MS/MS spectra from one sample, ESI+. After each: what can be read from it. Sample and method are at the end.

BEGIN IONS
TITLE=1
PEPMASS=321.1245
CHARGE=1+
166.0674 3
167.0725 4 C9H11O3+
182.0621 11 C12H8NO+
184.0762 8 C12H10NO+
195.0694 18
196.0756 6
197.0709 3
209.0733 5
210.0797 4
257.1046 2
258.0924 5 C18H12NO+ (loss of CH5NO2)
260.0999 3
261.1032 3
275.1194 7 C18H15N2O+ (loss of CH2O2)
276.1225 2
284.0923 3
285.1028 10 C19H13N2O+ (loss of 2 H2O)
286.0895 4
301.0974 21
302.1022 3
303.1132 100 C19H15N2O2+ (loss of H2O)
304.1166 21
END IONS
C19H17N2O3+; most likely C19H16N2O3 as [M+H]+. No structure assigned. Likely class: Benzene and substituted derivatives. Elutes at 248 s.
Possible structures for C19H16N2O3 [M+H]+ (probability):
2-[4-(4-hydroxyanilino)anilino]benzoic acid, O=C(O)c1ccccc1Nc1ccc(Nc2ccc(O)cc2)cc1: 0.45
O=C(O)c1ccccc1Nc1cccc(Nc2cccc(O)c2)c1 (in silico): 0.03
not listed: 0.52

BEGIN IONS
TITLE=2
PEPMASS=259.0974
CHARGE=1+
81.0723 2
91.0556 2 C7H7+
93.0705 2
95.0499 6 C6H7O+
103.0548 6 C8H7+
107.0518 2
121.0666 14 C8H9O+
122.0696 1
123.0454 100
123.0795 1
124.0493 9
131.0018 3
137.0622 2
147.0455 1 C9H7O2+
149.0114 2
149.0608 31 C9H9O2+
150.0648 6
END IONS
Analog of Equol (Oc1ccc(C2COc3cc(O)ccc3C2)cc1); mass difference +15.9949, +O. 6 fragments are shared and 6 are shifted. Likely C15H14O4, observed as [M+H]+. Most simply an extra oxygen (hydroxylated or oxidized form), position undetermined. The scaffold is a hypothesis. Elutes at 240 s.

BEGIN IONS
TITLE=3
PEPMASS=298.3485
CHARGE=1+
71.0864 1 C5H11+
81.0712 1
83.0876 1 C6H11+
95.0868 1
109.1044 1
123.0804 1
133.1029 1
139.0088 2
156.1794 1
157.1810 1
158.1916 14 C10H24N+
159.1922 2
175.0249 1
179.0685 1
184.2126 1
186.2226 17 C12H28N+
187.2258 2
256.9072 1
296.3313 1
298.3480 100 C20H44N+ (precursor)
END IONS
Ion formula C20H44N+; adduct and structure open. Likely class: Organonitrogen compounds. Elutes at 408 s.

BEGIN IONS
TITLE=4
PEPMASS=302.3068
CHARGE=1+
88.0789 9
91.0573 6
97.0668 6 C6H9O+
106.0877 9
161.1363 4
258.2823 5 C16H36NO+ (loss of C2H4O)
284.2988 20 C18H38NO+ (loss of H2O)
285.2994 8
302.3065 100 C18H40NO2+ (precursor)
END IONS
Ion formula C18H40NO2+; adduct and structure open. Elutes at 353 s.

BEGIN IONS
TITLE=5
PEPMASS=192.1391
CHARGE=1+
91.0556 71 C7H7+
92.0587 4
107.0500 11 C7H7O+ (loss of C5H11N)
109.0650 8 C7H9O+ (loss of C5H9N)
118.0380 4
118.0613 4
119.0508 100 C8H7O+ (loss of C4H11N)
120.0536 12
132.9983 4
135.0457 12
192.1383 10 C12H18NO+ (precursor)
END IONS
Ion formula C12H18NO+; adduct and structure open. Likely class: Benzene and substituted derivatives. Elutes at 284 s.

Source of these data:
Sample origin: Ceratotherium simum simum
Mass spectrometer: maXis
Study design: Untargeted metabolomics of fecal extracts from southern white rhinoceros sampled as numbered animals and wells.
Sample metadata: material: feces; method: C18 RP-UHPLC, positive mode, Bruker maXis Impact; extract: methanol
Study: SD Zoo - TheWilds - Maxis
